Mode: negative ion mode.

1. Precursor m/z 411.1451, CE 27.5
data = [(59.0139,5,"C2H3O2-"),(133.0298,6,"C8H5O2-"),(149.0246,3,"C8H5O3-"),(157.0658,4,"C11H9O-"),(159.0458,2,"C10H7O2-"),(159.0816,8,"C11H11O-"),(161.0247,11,"C9H5O3-"),(175.0764,2,"C11H11O2-"),(177.0195,12,"C9H5O4-"),(187.0408,2,"C11H7O3-"),(191.0353,4,"C10H7O4-"),(192.0425,2),(201.0561,3,"C12H9O3-"),(202.0640,2),(203.0716,36,"C12H11O3-"),(204.0750,3),(221.0819,6,"C12H13O4-"),(379.0797,3),(381.0985,12,"C21H17O7- (loss of C2H6)"),(395.1137,3,"C22H19O7- (loss of CH4)"),(396.1214,7,"C22H20O7-•"),(411.1452,100,"precursor")]
ID: Ion C23H23O7-, likely [M-H]- of C23H24O7; structure open. Class: Isoflavonoids. Estimated probability 0.94.
Chance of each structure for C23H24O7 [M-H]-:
- COc1cc2c(cc1OC)C1C(=O)c3ccc(O)c(CC=C(C)C)c3OC1C(O)O2 (in silico), p=0.12
- other, p=0.88

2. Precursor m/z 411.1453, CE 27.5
data = [(59.0139,9,"C2H3O2-"),(106.0425,2),(130.0426,6,"C9H6O-•"),(145.0661,6,"C10H9O-"),(147.0816,2,"C10H11O-"),(157.0660,5,"C11H9O-"),(161.0246,5,"C9H5O3-"),(175.0766,3,"C11H11O2-"),(189.0560,5,"C11H9O3-"),(191.0716,3,"C11H11O3-"),(201.0557,9,"C12H9O3-"),(219.0662,37,"C12H11O4-"),(220.0697,3),(237.0770,6,"C12H13O5-"),(245.0819,2,"C14H13O4-"),(363.0868,2),(379.1189,8,"C22H19O6- (loss of CH4O)"),(381.0947,8),(381.1422,3),(393.1345,3,"C23H21O6- (loss of H2O)"),(396.1212,4),(411.1449,100,"precursor")]
ID: Ion C23H23O7-, likely [M-H]- of C23H24O7; structure open. Estimated probability 0.99.
Chance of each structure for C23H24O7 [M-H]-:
- Dihydroamorphigenin, COc1cc2c(cc1OC)C1C(=O)c3ccc4c(c3OC1CO2)CC(C(C)CO)O4, p=0.30
- dalpanol, COc1cc2c(cc1OC)C1C(=O)c3ccc4c(c3OC1CO2)CC(C(C)(C)O)O4, p=0.08
- COc1cc2c(cc1CO)OCC1Oc3c(ccc(O)c3CC=C(C)CO)C(=O)C21, p=0.05
- other, p=0.57

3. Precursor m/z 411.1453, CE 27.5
data = [(63.0240,2,"C5H3-"),(65.0032,2,"C4HO-"),(69.9633,2),(131.0871,3,"C10H11-"),(133.0661,7,"C9H9O-"),(137.0245,4,"C7H5O3-"),(147.0817,2,"C10H11O-"),(149.0610,2,"C9H9O2-"),(151.0768,8,"C9H11O2-"),(175.0765,9,"C11H11O2-"),(176.0117,3),(191.0716,7,"C11H11O3-"),(203.0349,4,"C11H7O4-"),(219.0665,21,"C12H11O4-"),(245.0821,7,"C14H13O4-"),(353.1028,4,"C20H17O6- (loss of C3H6O)"),(367.1184,2,"C21H19O6- (loss of C2H4O)"),(381.0983,28,"C21H17O7- (loss of C2H6)"),(382.1019,3),(395.1147,5,"C22H19O7- (loss of CH4)"),(396.1200,6),(411.1454,100,"precursor")]
ID: Ion C23H23O7-, likely [M-H]- of C23H24O7; structure open. Estimated probability 0.99.
Chance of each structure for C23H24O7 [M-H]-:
- COc1cc2c(cc1OC)C1C(=O)c3c(O)cc(O)c(CC=C(C)C)c3OC1CO2 (in silico), p=0.09
- COc1cc2c(cc1OC)C1C(=O)c3c(cc(O)c(CC=C(C)C)c3O)OC1CO2 (in silico), p=0.06
- other, p=0.85

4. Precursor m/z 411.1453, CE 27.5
data = [(79.0554,4,"C6H7-"),(107.0504,27,"C7H7O-"),(159.0453,5,"C10H7O2-"),(175.0766,100,"C11H11O2-"),(176.0800,7),(205.0144,7),(220.0379,5),(235.0613,9,"C12H11O5-"),(411.1450,15,"precursor")]
ID: Ion C23H23O7-, likely [M-H]- of C23H24O7; structure open. Estimated probability 0.98.

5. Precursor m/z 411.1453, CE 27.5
data = [(79.0555,4,"C6H7-"),(107.0504,25,"C7H7O-"),(159.0452,4,"C10H7O2-"),(175.0765,100,"C11H11O2-"),(176.0799,7),(205.0142,7),(220.0377,5),(235.0614,9,"C12H11O5-"),(411.1451,17,"precursor")]
ID: Ion C23H23O7-, likely [M-H]- of C23H24O7; structure open. Estimated probability 0.98.

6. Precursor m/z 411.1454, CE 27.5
data = [(107.0505,5,"C7H7O-"),(121.0295,6,"C7H5O2-"),(133.0295,6,"C8H5O2-"),(135.0452,5,"C8H7O2-"),(157.0658,5,"C11H9O-"),(161.0246,100,"C9H5O3-"),(162.0287,6),(175.0766,17,"C11H11O2-"),(176.0479,16,"C10H8O3-•"),(177.0192,11,"C9H5O4-"),(177.0923,6,"C11H13O2-"),(201.0561,6,"C12H9O3-"),(309.0418,6,"C17H9O6-"),(322.0846,5),(323.0563,7,"C18H11O6- (loss of C5H12O)"),(337.1092,5,"C20H17O5- (loss of C3H6O2)"),(353.1031,23,"C20H17O6- (loss of C3H6O)"),(363.0883,8,"C21H15O6- (loss of C2H8O)"),(381.0980,16,"C21H17O7- (loss of C2H6)"),(393.1354,11,"C23H21O6- (loss of H2O)"),(396.1220,11,"C22H20O7-•"),(411.1451,90,"precursor")]
ID: Ion C23H23O7-, likely [M-H]- of C23H24O7; structure open. Estimated probability 0.97.
Chance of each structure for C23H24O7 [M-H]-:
- dalpanol, COc1cc2c(cc1OC)C1C(=O)c3ccc4c(c3OC1CO2)CC(C(C)(C)O)O4, p=0.39
- Dihydroamorphigenin, COc1cc2c(cc1OC)C1C(=O)c3ccc4c(c3OC1CO2)CC(C(C)CO)O4, p=0.05
- other, p=0.56

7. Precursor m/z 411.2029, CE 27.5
data = [(59.0139,100,"C2H3O2-"),(71.0139,22,"C3H3O2-"),(73.0296,15,"C3H5O2-"),(83.0140,4,"C4H3O2-"),(85.0297,3),(89.0247,8,"C3H5O3-"),(101.0245,16,"C4H5O3-"),(113.0247,10,"C5H5O3-"),(137.0976,7,"C9H13O-"),(161.0455,3)]
ID: Ion C21H31O8-, likely [M-H]- of C21H32O8; structure open. Estimated probability 0.97.
Chance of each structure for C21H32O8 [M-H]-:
- CC(=O)OCC1OC(OC(C)C=CC2C(C)=CC(=O)CC2(C)C)C(O)C(O)C1O, p=0.29
- CC(=O)OC1C(OC(C)C=CC2C(C)=CC(=O)CC2(C)C)OC(CO)C(O)C1O (in silico), p=0.03
- other, p=0.68

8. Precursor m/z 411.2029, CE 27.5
data = [(59.0139,100,"C2H3O2-"),(71.0139,22,"C3H3O2-"),(73.0296,15,"C3H5O2-"),(83.0140,4,"C4H3O2-"),(85.0297,3),(89.0247,8,"C3H5O3-"),(101.0245,16,"C4H5O3-"),(113.0247,10,"C5H5O3-"),(137.0976,7,"C9H13O-"),(161.0455,3)]
ID: Ion C21H31O8-, likely [M-H]- of C21H32O8; structure open. Estimated probability 0.97.
Chance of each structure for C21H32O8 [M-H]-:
- CC(=O)OCC1OC(OC(C)C=CC2C(C)=CC(=O)CC2(C)C)C(O)C(O)C1O, p=0.29
- CC(=O)OC1C(OC(C)C=CC2C(C)=CC(=O)CC2(C)C)OC(CO)C(O)C1O (in silico), p=0.03
- other, p=0.68

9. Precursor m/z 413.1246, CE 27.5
data = [(59.0138,59,"C2H3O2-"),(69.0347,28,"C4H5O-"),(70.0295,18),(95.0138,16,"C5H3O2-"),(101.0610,29,"C5H9O2-"),(107.0505,61,"C7H7O-"),(127.0403,24,"C6H7O3-"),(135.0454,42,"C8H7O2-"),(157.0659,19,"C11H9O-"),(175.0766,100,"C11H11O2-"),(201.0556,18,"C12H9O3-"),(213.0913,13),(241.0871,35,"C15H13O3-"),(259.0972,40,"C15H15O4-"),(307.0975,54,"C19H15O4-"),(309.1107,33),(321.1147,23,"C20H17O4- (loss of C2H4O4)"),(337.1082,83,"C20H17O5- (loss of C2H4O3)"),(339.1235,44,"C20H19O5- (loss of C2H2O3)"),(341.1385,27),(369.1342,84,"C21H21O6- (loss of CO2)"),(370.1369,15)]
ID: Ion C22H21O8-, likely [M-H]- of C22H22O8; structure open. Estimated probability 0.99.

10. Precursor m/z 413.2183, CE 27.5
data = [(59.0138,100,"C2H3O2-"),(70.0174,6),(71.0139,7,"C3H3O2-"),(73.0296,4),(85.0296,3),(89.0245,5,"C3H5O3-"),(101.0244,5,"C4H5O3-"),(113.0246,5,"C5H5O3-"),(178.0272,4),(179.0348,8,"C9H7O4-"),(194.0580,7),(203.1437,3),(209.0610,11,"C14H9O2-"),(209.0817,6,"C11H13O4-"),(265.1447,5,"C15H21O4-"),(281.1395,4)]
ID: Ion C21H33O8-, likely [M-H]- of C21H34O8; structure open. Estimated probability 0.90.
Chance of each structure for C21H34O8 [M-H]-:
- CC(=O)OC1C(OC(C)CCC2C(C)=CC(=O)CC2(C)C)OC(CO)C(O)C1O (in silico), p=0.10
- other, p=0.90

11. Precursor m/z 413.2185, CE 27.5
data = [(59.0139,100,"C2H3O2-"),(71.0139,9,"C3H3O2-"),(85.0297,4,"C4H5O2-"),(101.0245,6,"C4H5O3-"),(113.0246,4),(371.2073,9,"C19H31O7- (loss of C2H2O)")]
ID: Ion formula C21H33O8-; adduct and structure open. Estimated probability 1.00.

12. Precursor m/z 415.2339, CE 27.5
data = [(59.0138,100,"C2H3O2-"),(71.0139,12,"C3H3O2-"),(73.0295,10,"C3H5O2-"),(85.0296,4),(89.0245,6,"C3H5O3-"),(101.0245,10,"C4H5O3-"),(113.0246,6,"C5H5O3-"),(137.0248,3),(223.1342,4,"C13H19O3-")]
ID: Ion formula C21H35O8-; adduct and structure open. Estimated probability 1.00.

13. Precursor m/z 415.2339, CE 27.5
data = [(59.0139,100,"C2H3O2-"),(71.0139,11,"C3H3O2-"),(73.0296,9,"C3H5O2-"),(89.0246,5,"C3H5O3-"),(101.0245,9,"C4H5O3-"),(113.0245,5,"C5H5O3-"),(267.0658,4),(295.0608,4)]
ID: Ion formula C21H35O8-; adduct and structure open. Estimated probability 1.00.

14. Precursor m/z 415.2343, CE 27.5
data = [(59.0139,100,"C2H3O2-"),(71.0139,8,"C3H3O2-"),(89.0246,3),(101.0245,5,"C4H5O3-"),(211.0980,5,"C11H15O4-"),(267.0663,14),(295.0614,21),(325.0720,5)]
ID: Ion C21H35O8-, likely [M-H]- of C21H36O8; structure open. Estimated probability 0.92.

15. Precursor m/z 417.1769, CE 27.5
data = [(59.0139,100,"C2H3O2-"),(71.0139,27,"C3H3O2-"),(73.0295,9,"C3H5O2-"),(83.0138,3),(85.0296,12,"C4H5O2-"),(89.0244,5,"C3H5O3-"),(93.0347,3),(99.0089,4,"C4H3O3-"),(101.0245,19,"C4H5O3-"),(113.0246,12,"C5H5O3-"),(121.0296,4,"C7H5O2-"),(137.0246,6,"C7H5O3-"),(139.0768,13,"C8H11O2-"),(161.0458,29,"C6H9O5-"),(166.0511,26),(180.0789,6),(195.1028,9,"C11H15O3-"),(357.1566,5,"C17H25O8- (loss of C2H4O2)"),(417.1760,3,"precursor")]
ID: Ion formula C19H29O10-; adduct and structure open. Estimated probability 1.00.

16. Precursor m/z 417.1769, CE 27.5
data = [(59.0139,100,"C2H3O2-"),(61.9884,4),(71.0139,28,"C3H3O2-"),(73.0295,5,"C3H5O2-"),(83.0141,3),(85.0296,8,"C4H5O2-"),(89.0246,24,"C3H5O3-"),(101.0246,21,"C4H5O3-"),(113.0248,11,"C5H5O3-"),(119.0354,10,"C4H7O4-"),(161.0458,19,"C6H9O5-"),(177.0929,4),(179.0562,5,"C6H11O6-"),(181.0511,3),(357.1557,20,"C17H25O8- (loss of C2H4O2)"),(417.1789,5,"precursor")]
ID: Ion formula C19H29O10-; adduct and structure open. Estimated probability 1.00.

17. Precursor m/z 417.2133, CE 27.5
data = [(59.0139,100,"C2H3O2-")]
ID: Tentative composition C20H33O9-. Estimated probability 0.66.

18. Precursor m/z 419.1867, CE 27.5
data = [(119.0505,7,"C8H7O-"),(183.0457,5,"C12H7O2-"),(195.0449,5,"C13H7O2-"),(211.0401,10,"C13H7O3-"),(223.0393,5),(239.0352,28),(267.0302,36),(282.0536,100,"C16H10O5-•"),(283.0580,9),(337.1437,3),(419.1858,15,"precursor")]
ID: Ion C26H27O5-, likely [M-H]- of C26H28O5; structure open. Estimated probability 0.97.
Chance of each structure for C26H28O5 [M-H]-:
- COc1cc(O)cc2occ(-c3ccc(OCC=C(C)CCC=C(C)C)cc3)c(=O)c12, p=0.07
- COc1cc(O)c2c(=O)c(-c3ccc(OCC=C(C)CCC=C(C)C)cc3)coc2c1 (in silico), p=0.05
- other, p=0.88

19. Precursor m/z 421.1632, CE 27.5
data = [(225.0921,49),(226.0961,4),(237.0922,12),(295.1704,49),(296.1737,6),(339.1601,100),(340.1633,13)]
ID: No annotation.

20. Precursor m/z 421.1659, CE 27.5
data = [(59.0139,4,"C2H3O2-"),(61.9883,2),(133.0297,22,"C8H5O2-"),(134.0378,17,"C8H6O2-•"),(135.0455,4,"C8H7O2-"),(145.0296,2,"C9H5O2-"),(187.0399,2,"C11H7O3-"),(209.0606,2,"C14H9O2-"),(225.0556,5,"C14H9O3-"),(237.0561,3,"C15H9O3-"),(253.0504,4,"C15H9O4-"),(254.0580,4,"C15H10O4-•"),(265.0504,2,"C16H9O4-"),(281.0462,12,"C16H9O5-"),(282.0532,21,"C16H10O5-•"),(283.0583,2),(293.0461,14,"C17H9O5-"),(294.0551,3),(314.0438,6),(322.0842,10,"C19H14O5-•"),(363.1234,3,"C22H19O5- (loss of C3H6O)"),(421.1658,100,"precursor")]
ID: Ion C25H25O6-, likely [M-H]- of C25H26O6; structure open. Estimated probability 1.00.

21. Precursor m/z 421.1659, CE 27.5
data = [(59.0139,6,"C2H3O2-"),(61.9882,2),(96.9601,2),(133.0296,20,"C8H5O2-"),(134.0377,17,"C8H6O2-•"),(135.0456,4,"C8H7O2-"),(145.0295,2,"C9H5O2-"),(209.0610,2,"C14H9O2-"),(225.0560,6,"C14H9O3-"),(237.0552,3,"C15H9O3-"),(253.0492,3),(254.0581,2,"C15H10O4-•"),(265.0512,2,"C16H9O4-"),(281.0462,11,"C16H9O5-"),(282.0535,19,"C16H10O5-•"),(283.0575,2),(293.0458,13,"C17H9O5-"),(294.0524,2),(314.0430,6),(322.0844,10,"C19H14O5-•"),(363.1255,3),(421.1659,100,"precursor")]
ID: Ion formula C25H25O6-; adduct and structure open. Estimated probability 1.00.

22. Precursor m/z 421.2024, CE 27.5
data = [(119.0504,100,"C8H7O-"),(120.0535,5),(135.0454,6,"C8H7O2-"),(285.1135,4,"C17H17O4-"),(421.2058,34,"precursor")]
ID: Ion C26H29O5-, likely [M-H]- of C26H30O5; structure open. Estimated probability 0.99.

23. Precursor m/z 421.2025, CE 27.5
data = [(83.0503,55,"C5H7O-"),(135.0455,7,"C8H7O2-"),(225.0923,53,"C15H13O2-"),(226.0989,12),(227.1066,3),(237.0924,16,"C16H13O2-"),(241.1234,8,"C16H17O2-"),(279.1389,3),(281.1549,10,"C19H21O2-"),(293.1553,14,"C20H21O2-"),(295.1706,46,"C20H23O2-"),(296.1740,6),(339.1602,100,"C21H23O4- (loss of C5H6O)"),(340.1632,13),(377.2124,11,"C25H29O3- (loss of CO2)"),(421.2022,88,"precursor")]
ID: Ion C26H29O5-, likely [M-H]- of C26H30O5; structure open. Estimated probability 0.83.

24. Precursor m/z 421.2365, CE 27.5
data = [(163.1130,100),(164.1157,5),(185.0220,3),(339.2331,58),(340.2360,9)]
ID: No confident match or formula.

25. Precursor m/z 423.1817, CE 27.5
data = [(65.0033,7,"C4HO-"),(69.9629,2),(93.0347,4,"C6H5O-"),(119.0503,40,"C8H7O-"),(135.0455,8,"C8H7O2-"),(136.0165,2),(161.0243,2,"C9H5O3-"),(163.0038,2),(164.0113,2),(175.0399,2,"C10H7O3-"),(176.0118,3),(176.0482,3),(178.9986,2),(204.0429,4),(217.1232,5,"C14H17O2-"),(259.1342,3,"C16H19O3-"),(283.0613,2,"C16H11O5-"),(287.1290,2,"C17H19O4-"),(303.1239,14,"C17H19O5-"),(317.1396,4,"C18H21O5-"),(341.1401,3,"C20H21O5- (loss of C5H6O)"),(423.1813,100,"precursor")]
ID: Ion formula C25H27O6-; adduct and structure open. Estimated probability 1.00.

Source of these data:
Source given for the study: Amorpha fruticosa
Acquired on: Q Exactive
Data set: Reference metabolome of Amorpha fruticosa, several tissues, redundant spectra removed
